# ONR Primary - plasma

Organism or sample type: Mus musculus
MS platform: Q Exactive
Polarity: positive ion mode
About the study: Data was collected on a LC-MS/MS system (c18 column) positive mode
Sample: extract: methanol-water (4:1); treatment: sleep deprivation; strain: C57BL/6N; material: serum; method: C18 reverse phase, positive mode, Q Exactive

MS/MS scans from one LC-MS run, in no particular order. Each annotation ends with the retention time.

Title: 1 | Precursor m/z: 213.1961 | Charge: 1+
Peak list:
[88.0758, 9%] [C4H10NO+]
[90.9033, 4%]
[102.0914, 4%] [C5H12NO+]
[130.9584, 5%]
[131.9298, 20%]
[148.9688, 6%]
[149.9405, 27%]
[172.1697, 100%] [C10H22NO+ loss of C2H3N]
[172.9565, 11%]
[173.1732, 6%]
Assignment: Ion formula C12H25N2O+; adduct and structure open. Another ion of the same compound would help confirm this. Confidence 0.97. Observed at 5.1 min.

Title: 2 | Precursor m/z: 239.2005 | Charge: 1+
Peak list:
[55.0548, 18%] [C4H7+]
[57.0704, 100%] [C4H9+]
[67.0546, 16%] [C5H7+]
[69.0702, 26%] [C5H9+]
[71.0494, 5%] [C4H7O+]
[71.0860, 7%] [C5H11+]
[79.0544, 22%] [C6H7+]
[81.0700, 32%] [C6H9+]
[83.0857, 30%] [C6H11+]
[85.1012, 6%] [C6H13+]
[93.0699, 16%] [C7H9+]
[95.0857, 31%] [C7H11+]
[97.0650, 13%] [C6H9O+]
[97.1014, 14%] [C7H13+]
[107.0858, 13%] [C8H11+]
[109.1012, 35%] [C8H13+]
[111.0799, 4%]
[121.1012, 21%] [C9H13+]
[123.1176, 6%] [C9H15+]
[127.1119, 61%] [C8H15O+]
[131.9743, 4%]
[135.1167, 16%] [C10H15+]
[149.1328, 5%] [C11H17+ loss of C4H10O2]
[177.1641, 13%] [C13H21+ loss of C2H6O2]
[195.1745, 18%] [C13H23O+ loss of C2H4O]
[200.2004, 24%]
[205.1943, 4%]
[223.1696, 42%] [C14H23O2+ loss of CH4]
Assignment: Ion formula C15H27O2+; adduct and structure open. Confidence 0.99. Observed at 5.8 min.

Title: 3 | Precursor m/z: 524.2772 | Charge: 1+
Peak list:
[62.0605, 100%] [C2H8NO+]
[67.0547, 30%] [C5H7+]
[79.0544, 40%] [C6H7+]
[81.0700, 30%] [C6H9+]
[91.0543, 41%] [C7H7+]
[93.0700, 44%] [C7H9+]
[95.0857, 23%] [C7H11+]
[98.9843, 44%] [H4O4P+]
[105.0700, 31%] [C8H9+]
[107.0854, 17%] [C8H11+]
[117.0700, 30%] [C9H9+]
[119.0858, 31%] [C9H11+]
[129.0548, 27%] [C6H9O3+]
[129.0698, 22%] [C10H9+]
[131.0856, 36%] [C10H11+]
[133.1014, 20%] [C10H13+]
[143.0857, 28%] [C11H11+]
[145.1013, 27%] [C11H13+]
[157.1018, 24%] [C12H13+]
[159.1165, 19%] [C12H15+]
[169.1014, 25%] [C13H13+]
[171.1171, 17%] [C13H15+]
[173.1331, 16%] [C13H17+]
[183.1171, 19%] [C14H15+]
[267.2101, 17%] [C20H27+]
[291.2112, 17%] [C22H27+]
[309.2209, 38%] [C22H29O+]
[383.2599, 25%] [C25H35O3+]
Assignment: Ion C27H43NO7P+; neutral C27H42NO7P, RDBE 8; structure open. Observed at 5.2 min.

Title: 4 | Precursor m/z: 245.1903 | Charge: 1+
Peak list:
[55.0548, 9%] [C4H7+]
[56.9653, 10%]
[57.0705, 21%] [C4H9+]
[67.0547, 14%] [C5H7+]
[69.0704, 24%] [C5H9+]
[71.0859, 9%] [C5H11+]
[79.0543, 10%] [C6H7+]
[81.0701, 39%] [C6H9+]
[83.0858, 14%] [C6H11+]
[91.0544, 26%] [C7H7+]
[93.0698, 13%] [C7H9+]
[95.0856, 32%] [C7H11+]
[105.0703, 27%] [C8H9+]
[107.0857, 10%] [C8H11+]
[109.1016, 23%] [C8H13+]
[119.0855, 34%] [C9H11+]
[121.1012, 15%] [C9H13+]
[131.0858, 10%] [C10H11+]
[133.1012, 39%] [C10H13+]
[135.1167, 12%] [C10H15+]
[147.1169, 49%] [C11H15+ loss of C6H10O]
[157.1016, 8%] [C12H13+ loss of C5H12O]
[161.1327, 42%] [C12H17+ loss of C5H8O]
[163.1482, 10%] [C12H19+ loss of C5H6O]
[175.1482, 36%] [C13H19+ loss of C4H6O]
[189.1643, 9%] [C14H21+ loss of C3H4O]
[201.1626, 9%]
[245.1916, 100%] [C17H25O+ precursor]
Assignment: Ion formula C17H25O+; adduct and structure open. Confidence 1.00. Observed at 5.8 min.

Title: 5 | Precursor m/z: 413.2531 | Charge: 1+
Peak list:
[57.0704, 3%]
[71.0494, 3%]
[83.0494, 7%] [C5H7O+]
[85.0286, 100%] [C4H5O2+]
[161.0961, 6%] [C11H13O+]
[175.1117, 19%] [C12H15O+]
[203.1068, 6%] [C13H15O2+]
[219.0868, 13%] [C9H15O6+]
[221.1174, 76%] [C13H17O3+]
[222.1203, 3%]
[277.1797, 8%] [C17H25O3+]
[395.2427, 35%] [C22H35O6+ loss of H2O]
[396.2462, 3%]
Assignment: Tentative composition C22H37O7+. Confidence 0.80. Observed at 5.0 min.

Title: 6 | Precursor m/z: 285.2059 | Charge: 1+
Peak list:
[55.0548, 16%] [C4H7+]
[57.0704, 26%] [C4H9+]
[67.0546, 31%] [C5H7+]
[69.0702, 37%] [C5H9+]
[79.0545, 17%] [C6H7+]
[81.0702, 48%] [C6H9+]
[83.0858, 29%] [C6H11+]
[85.0650, 9%]
[93.0701, 47%] [C7H9+]
[95.0855, 57%] [C7H11+]
[97.1013, 27%] [C7H13+]
[105.0700, 18%] [C8H9+]
[107.0857, 39%] [C8H11+]
[109.1012, 29%] [C8H13+]
[119.0851, 31%] [C9H11+]
[121.1011, 69%] [C9H13+]
[123.1166, 17%] [C9H15+]
[133.1014, 37%] [C10H13+]
[135.1170, 25%] [C10H15+]
[137.0963, 10%] [C9H13O+]
[147.1170, 44%] [C11H15+]
[151.1119, 10%] [C10H15O+]
[203.1799, 46%] [C15H23+ loss of CH6O4]
[213.1638, 26%]
[221.1903, 23%] [C15H25O+ loss of CH2O2 + H2O]
[243.1769, 10%]
[249.1848, 86%] [C16H25O2+ loss of 2 H2O]
[285.2059, 100%] [C16H29O4+ precursor]
Assignment: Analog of Nephrosteranic acid (CCCCCCCCCCCC1OC(=O)C(C)C1C(=O)O); mass difference -14.0157, -CH2. Formula C16H28O4, [M+H]+. Probably one CH2 fewer (demethylated form or lower homolog); the site is not known. Treat the relationship as a lead only. Observed at 5.6 min.

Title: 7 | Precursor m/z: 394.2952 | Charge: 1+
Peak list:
[60.0812, 24%] [C3H10N+]
[67.0547, 4%] [C5H7+]
[69.0701, 3%]
[79.0545, 3%]
[81.0701, 9%] [C6H9+]
[85.0285, 100%] [C4H5O2+]
[93.0696, 13%] [C7H9+]
[95.0856, 4%] [C7H11+]
[107.0857, 10%] [C8H11+]
[121.1013, 11%] [C9H13+]
[135.1167, 8%] [C10H15+]
[144.1020, 9%] [C7H14NO2+]
[157.0493, 4%]
[191.1790, 8%] [C14H23+]
[353.2043, 10%]
[394.2957, 67%] [C23H40NO4+ precursor]
Assignment: Ion formula C23H40NO4+; adduct and structure open. Likely class: Fatty Acyls. Confidence 1.00. Observed at 5.7 min.

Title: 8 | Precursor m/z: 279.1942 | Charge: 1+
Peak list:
[55.0548, 22%] [C4H7+]
[57.0704, 24%] [C4H9+]
[67.0546, 60%] [C5H7+]
[69.0703, 34%] [C5H9+]
[71.0859, 15%] [C5H11+]
[79.0545, 22%] [C6H7+]
[81.0701, 93%] [C6H9+]
[83.0492, 20%] [C5H7O+]
[83.0857, 29%] [C6H11+]
[93.0700, 38%] [C7H9+]
[95.0856, 100%] [C7H11+]
[97.1011, 17%] [C7H13+]
[105.0698, 13%] [C8H9+]
[107.0855, 38%] [C8H11+]
[109.1013, 64%] [C8H13+]
[111.0442, 36%] [C6H7O2+]
[119.0854, 13%] [C9H11+]
[121.1010, 49%] [C9H13+]
[123.1170, 34%] [C9H15+]
[133.1009, 16%] [C10H13+]
[135.1171, 38%] [C10H15+]
[147.1168, 22%] [C11H15+]
[149.1320, 14%] [C11H17+]
[204.0432, 14%]
[215.0587, 13%]
[237.0049, 14%]
[261.2205, 27%]
[279.1931, 82%] [C17H27O3+ precursor]
Assignment: Ion formula C17H27O3+; adduct and structure open. Confidence 0.99. Observed at 5.4 min.

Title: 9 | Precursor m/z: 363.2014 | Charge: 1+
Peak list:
[55.0548, 15%] [C4H7+]
[57.0705, 14%] [C4H9+]
[67.0546, 28%] [C5H7+]
[69.0702, 38%] [C5H9+]
[81.0701, 52%] [C6H9+]
[83.0857, 26%] [C6H11+]
[87.0264, 38%]
[93.0700, 14%] [C7H9+]
[95.0856, 50%] [C7H11+]
[97.0647, 8%] [C6H9O+]
[97.1012, 25%] [C7H13+]
[101.0423, 10%]
[104.9829, 6%] [C2HO5+]
[107.0857, 16%] [C8H11+]
[109.1013, 31%] [C8H13+]
[111.1170, 10%] [C8H15+]
[115.0577, 9%]
[119.0860, 5%] [C9H11+]
[121.1011, 18%] [C9H13+]
[123.1170, 17%] [C9H15+]
[133.1011, 11%] [C10H13+]
[135.1169, 16%] [C10H15+]
[149.1327, 12%] [C11H17+]
[161.1333, 6%] [C12H17+]
[293.1922, 9%]
[321.2583, 13%]
[327.1812, 21%] [C17H27O6+ loss of 2 H2O]
[345.1918, 100%] [C17H29O7+ loss of H2O]
Assignment: Formula C17H30O8 ([M+H]+), rings plus double bonds: 3. No structure assigned. Observed at 6.7 min.

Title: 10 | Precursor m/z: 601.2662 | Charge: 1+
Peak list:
[89.0598, 8%]
[285.1225, 11%] [C16H17N2O3+]
[299.1387, 100%] [C17H19N2O3+]
[300.1426, 8%]
[303.1339, 10%] [C16H19N2O4+]
Assignment: Ion formula C33H37N4O7+; adduct and structure open. Likely class: Tetrapyrroles and derivatives. Confidence 0.95. Observed at 4.9 min.

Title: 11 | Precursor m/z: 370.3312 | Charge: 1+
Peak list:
[81.0700, 3%]
[88.0394, 100%] [C3H6NO2+]
[95.0855, 5%] [C7H11+]
[98.0964, 3%]
[144.1021, 40%] [C7H14NO2+]
[329.1913, 12%]
Assignment: Ion C22H44NO3+, likely [M+H]+ of C22H43NO3; structure open. Likely class: Carboxylic acids and derivatives. Confidence 0.88. Observed at 6.4 min.

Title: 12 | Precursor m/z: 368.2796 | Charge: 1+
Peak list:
[60.0813, 14%] [C3H10N+]
[69.0704, 3%]
[81.0701, 4%] [C6H9+]
[85.0286, 100%] [C4H5O2+]
[95.0856, 4%]
[109.1012, 4%]
[123.1168, 3%]
[144.1016, 3%]
[189.1639, 6%] [C14H21+]
[221.0446, 3%]
[368.2806, 43%] [C21H38NO4+ precursor]
Assignment: acylcarnitine; CAR 14:2; C21H37NO4; [M+H]+. Observed at 5.3 min.

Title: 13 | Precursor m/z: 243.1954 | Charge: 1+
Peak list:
[55.0548, 21%] [C4H7+]
[57.0702, 12%] [C4H9+]
[67.0546, 23%] [C5H7+]
[69.0702, 22%] [C5H9+]
[71.0493, 14%] [C4H7O+]
[71.0856, 9%] [C5H11+]
[77.0057, 13%]
[81.0701, 68%] [C6H9+]
[83.0857, 55%] [C6H11+]
[91.0210, 4%]
[93.0698, 9%] [C7H9+]
[95.0856, 100%] [C7H11+]
[96.0888, 4%]
[97.1013, 48%] [C7H13+]
[107.0856, 16%] [C8H11+]
[109.1013, 69%] [C8H13+]
[111.1164, 10%] [C8H15+]
[115.1116, 3%]
[119.0853, 8%] [C9H11+]
[123.1168, 43%] [C9H15+]
[133.1004, 11%] [C10H13+]
[137.1318, 10%] [C10H17+]
[147.1167, 8%] [C11H15+ loss of C3H12O3]
[149.1321, 9%] [C11H17+ loss of C3H10O3]
[179.1788, 14%] [C13H23+ loss of CH2O2 + H2O]
[189.1632, 25%] [C14H21+ loss of 3 H2O]
[225.1842, 4%]
[243.1956, 17%] [C14H27O3+ precursor]
Assignment: Ion C14H27O3+, likely [M+H]+ of C14H26O3; structure open. Likely class: Fatty Acyls. Confidence 0.92. Observed at 5.5 min.
Chance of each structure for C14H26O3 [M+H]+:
- 13-keto myristic acid, CC(=O)CCCCCCCCCCCC(=O)O, p=12%
- something else, p=88%

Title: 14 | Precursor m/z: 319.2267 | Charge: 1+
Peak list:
[67.0547, 29%] [C5H7+]
[81.0702, 50%] [C6H9+]
[85.0650, 25%] [C5H9O+]
[91.0544, 28%] [C7H7+]
[93.0701, 45%] [C7H9+]
[95.0855, 45%] [C7H11+]
[105.0699, 30%] [C8H9+]
[107.0858, 22%] [C8H11+]
[117.0699, 29%] [C9H9+]
[119.0856, 51%] [C9H11+]
[121.1012, 30%] [C9H13+]
[131.0856, 60%] [C10H11+]
[133.1012, 44%] [C10H13+]
[143.0858, 29%] [C11H11+]
[145.1016, 50%] [C11H13+]
[147.1168, 44%] [C11H15+]
[157.1016, 36%] [C12H13+]
[159.1170, 55%] [C12H15+]
[171.1170, 42%] [C13H15+]
[183.1173, 34%]
[185.1326, 26%] [C14H17+]
[199.1482, 23%] [C15H19+]
[259.2060, 29%] [C18H27O+ loss of C2H4O2]
[265.1956, 26%] [C20H25+ loss of 3 H2O]
[283.2055, 59%] [C20H27O+ loss of 2 H2O]
[301.2159, 100%] [C20H29O2+ loss of H2O]
[302.2483, 57%]
[319.2271, 34%] [C20H31O3+ precursor]
Assignment: Ion formula C20H31O3+; adduct and structure open. Confidence 1.00. Observed at 5.0 min.

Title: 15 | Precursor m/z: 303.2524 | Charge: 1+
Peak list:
[55.0548, 8%] [C4H7+]
[57.0340, 8%] [C3H5O+]
[57.0704, 100%] [C4H9+]
[67.0546, 19%] [C5H7+]
[69.0703, 26%] [C5H9+]
[71.0859, 84%] [C5H11+]
[75.0445, 3%] [C3H7O2+]
[81.0701, 36%] [C6H9+]
[83.0858, 14%] [C6H11+]
[84.9599, 5%]
[85.1014, 47%] [C6H13+]
[89.0599, 3%]
[95.0856, 67%] [C7H11+]
[97.1013, 17%] [C7H13+]
[103.0754, 4%] [C5H11O2+]
[109.1014, 35%] [C8H13+]
[111.1170, 12%] [C8H15+]
[123.1169, 19%] [C9H15+]
[137.1325, 9%] [C10H17+]
[211.2058, 22%] [C14H27O+ loss of C3H8O3]
[229.2163, 6%] [C14H29O2+ loss of C3H6O2]
[285.2430, 56%] [C17H33O3+ loss of H2O]
[286.2461, 5%]
Assignment: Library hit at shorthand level: MG 14:0 | C17H34O4 | [M+H]+. Belongs to monoacylglycerol. Observed at 7.0 min.

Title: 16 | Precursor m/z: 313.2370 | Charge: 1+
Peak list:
[55.0548, 15%] [C4H7+]
[57.0705, 49%] [C4H9+]
[67.0547, 35%] [C5H7+]
[69.0704, 24%] [C5H9+]
[71.0497, 12%] [C4H7O+]
[71.0859, 34%] [C5H11+]
[81.0701, 74%] [C6H9+]
[83.0857, 27%] [C6H11+]
[84.9599, 28%]
[85.1015, 25%] [C6H13+]
[93.0700, 31%] [C7H9+]
[95.0856, 77%] [C7H11+]
[107.0858, 24%] [C8H11+]
[109.0653, 14%] [C7H9O+]
[109.1014, 35%] [C8H13+]
[113.0961, 27%] [C7H13O+]
[119.0857, 26%] [C9H11+]
[121.1012, 35%] [C9H13+]
[133.1013, 26%]
[135.1170, 23%] [C10H15+]
[147.1168, 22%] [C11H15+]
[174.9003, 30%]
[192.9107, 27%]
[248.9009, 47%]
[266.9102, 18%]
[271.9812, 11%]
[277.2157, 100%] [C18H29O2+ loss of 2 H2O]
[295.2267, 79%] [C18H31O3+ loss of H2O]
Assignment: Level 3: related to the [M+H-H2O]+ ion of 8-hydroxy-8-(3-octyloxiran-2-yl)octanoic acid, CCCCCCCCC1OC1C(O)CCCCCCC(=O)O, with +O (+15.9949 Da). Ion formula C18H33O4+. The formula is firmer than the structure. Observed at 5.9 min.

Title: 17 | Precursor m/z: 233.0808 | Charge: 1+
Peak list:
[55.0546, 5%] [C4H7+]
[67.0547, 7%] [C5H7+]
[69.0703, 6%] [C5H9+]
[81.0701, 9%] [C6H9+]
[83.0857, 7%]
[84.9595, 10%]
[93.0700, 11%] [C7H9+]
[95.0856, 11%]
[105.0336, 65%] [C7H5O+]
[105.0696, 6%] [C8H9+]
[107.0857, 8%]
[107.9601, 5%]
[121.1011, 6%]
[128.0615, 9%]
[129.0696, 5%] [C10H9+]
[135.1170, 20%]
[141.0698, 47%] [C11H9+ loss of C2H4O4]
[143.0857, 97%] [C11H11+ loss of C2H2O4]
[145.1013, 5%] [C11H13+ loss of C2O4]
[149.1329, 5%]
[159.0802, 5%] [C11H11O+ loss of C2H2O3]
[169.0648, 54%] [C12H9O+ loss of CH2O2 + H2O]
[173.0600, 7%] [C11H9O2+ loss of C2H4O2]
[174.1281, 8%]
[187.0752, 100%] [C12H11O2+ loss of CH2O2]
[210.9500, 6%]
[215.0709, 46%] [C13H11O3+ loss of H2O]
[215.1436, 5%]
Assignment: Ion C13H13O4+, likely [M+H]+ of C13H12O4; structure open. Confidence 0.92. Observed at 5.2 min.
Chance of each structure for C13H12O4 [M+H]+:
- 4-benzylidene-3-methylpent-2-enedioic acid, CC(=CC(=O)O)C(=Cc1ccccc1)C(=O)O, p=6%
- O=C(O)C1CC(C(=O)O)C2c3ccccc3C12, p=5%
- O=C1OCC2C1Cc1ccccc1C2C(=O)O, p=5%
- O=C(O)C1C2CC(c3ccccc32)C1C(=O)O, p=4%
- something else, p=80%

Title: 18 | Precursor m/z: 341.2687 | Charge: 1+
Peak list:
[55.0547, 37%] [C4H7+]
[57.0704, 67%] [C4H9+]
[67.0547, 40%] [C5H7+]
[69.0702, 72%] [C5H9+]
[71.0859, 39%] [C5H11+]
[75.0264, 31%]
[81.0700, 57%] [C6H9+]
[83.0857, 66%] [C6H11+]
[85.1013, 22%] [C6H13+]
[93.0368, 55%]
[93.0699, 48%] [C7H9+]
[95.0855, 91%] [C7H11+]
[97.1011, 45%] [C7H13+]
[107.0856, 33%] [C8H11+]
[109.1012, 59%] [C8H13+]
[111.1169, 24%] [C8H15+]
[121.1013, 72%] [C9H13+]
[123.1167, 25%] [C9H15+]
[133.1007, 30%] [C10H13+]
[135.1169, 46%] [C10H15+]
[161.1324, 20%] [C12H17+]
[285.1731, 88%]
[303.1837, 39%]
[305.2472, 100%] [C20H33O2+ loss of 2 H2O]
[320.2288, 60%]
[320.7304, 28%]
[323.2755, 20%]
[341.2689, 46%] [C20H37O4+ precursor]
Assignment: Ion formula C20H37O4+; adduct and structure open. Confidence 0.99. Observed at 7.0 min.

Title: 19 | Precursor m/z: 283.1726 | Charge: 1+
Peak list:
[55.0548, 14%] [C4H7+]
[57.0704, 11%] [C4H9+]
[67.0546, 33%] [C5H7+]
[69.0702, 31%] [C5H9+]
[79.0544, 55%] [C6H7+]
[81.0701, 56%] [C6H9+]
[83.0492, 16%] [C5H7O+]
[83.0855, 13%] [C6H11+]
[91.0543, 14%] [C7H7+]
[93.0700, 86%] [C7H9+]
[95.0855, 35%] [C7H11+]
[105.0701, 15%] [C8H9+]
[107.0855, 62%] [C8H11+]
[109.1012, 18%] [C8H13+]
[119.0857, 16%] [C9H11+]
[121.0646, 15%] [C8H9O+]
[121.1012, 52%] [C9H13+]
[123.1170, 12%] [C9H15+]
[125.0597, 10%] [C7H9O2+]
[131.0858, 13%] [C10H11+]
[135.0804, 13%] [C9H11O+]
[135.1167, 14%] [C10H15+]
[139.0752, 13%] [C8H11O2+]
[157.1048, 13%] [C9H17S+]
[161.1328, 14%] [C12H17+]
[163.1482, 80%] [C12H19+]
[223.1513, 11%] [C14H23S+ loss of C2H4O2]
[283.1725, 100%] [C16H27O2S+ precursor]
Assignment: Ion formula C16H27O2S+; adduct and structure open. Another ion of the same compound would help confirm this. Confidence 0.91. Observed at 4.9 min.

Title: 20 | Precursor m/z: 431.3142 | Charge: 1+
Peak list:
[69.0338, 11%] [C4H5O+]
[69.0702, 10%] [C5H9+]
[81.0702, 19%] [C6H9+]
[95.0856, 30%] [C7H11+]
[97.0648, 100%] [C6H9O+]
[97.1014, 16%] [C7H13+]
[104.1070, 17%]
[109.0649, 19%] [C7H9O+]
[109.1013, 18%] [C8H13+]
[119.0855, 11%] [C9H11+]
[121.0648, 12%] [C8H9O+]
[121.1012, 12%] [C9H13+]
[125.0596, 11%] [C7H9O2+]
[133.1012, 11%] [C10H13+]
[135.1168, 13%] [C10H15+]
[147.1170, 11%] [C11H15+]
[149.0962, 14%] [C10H13O+]
[159.1169, 14%] [C12H15+]
[163.1118, 11%] [C11H15O+]
[177.1274, 51%] [C12H17O+]
[269.1895, 21%] [C19H25O+]
[297.2207, 11%] [C21H29O+]
[367.2989, 21%] [C26H39O+ loss of CH2O2 + H2O]
[377.2830, 18%] [C27H37O+ loss of 3 H2O]
[395.2947, 76%] [C27H39O2+ loss of 2 H2O]
[396.2979, 11%]
[413.3061, 25%] [C27H41O3+ loss of H2O]
[431.3166, 36%] [C27H43O4+ precursor]
Assignment: [M+H]+ of C27H42O4: CC(CCCC(C)C1CCC2C3C(O)CC4=CC(=O)CCC4(C)C3CCC12C)C(=O)O. Likely class: Steroids and steroid derivatives. Confidence 0.95. Observed at 6.2 min.
Chance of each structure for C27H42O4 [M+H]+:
- CC(CCCC(C)C1CCC2C3C(O)CC4=CC(=O)CCC4(C)C3CCC12C)C(=O)O, p=95%
- something else, p=5%

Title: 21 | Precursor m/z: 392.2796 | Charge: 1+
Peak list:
[54.9308, 1%]
[55.0546, 1%] [C4H7+]
[79.0544, 1%] [C6H7+]
[81.0704, 1%] [C6H9+]
[83.0487, 1%] [C5H7O+]
[97.1014, 2%] [C7H13+]
[116.0123, 1%]
[190.1225, 12%] [C12H16NO+]
[222.1489, 6%] [C13H20NO2+]
[392.2799, 100%] [C23H38NO4+ precursor]
Assignment: Tentative composition C23H38NO4+. Confidence 0.77. Observed at 4.7 min.
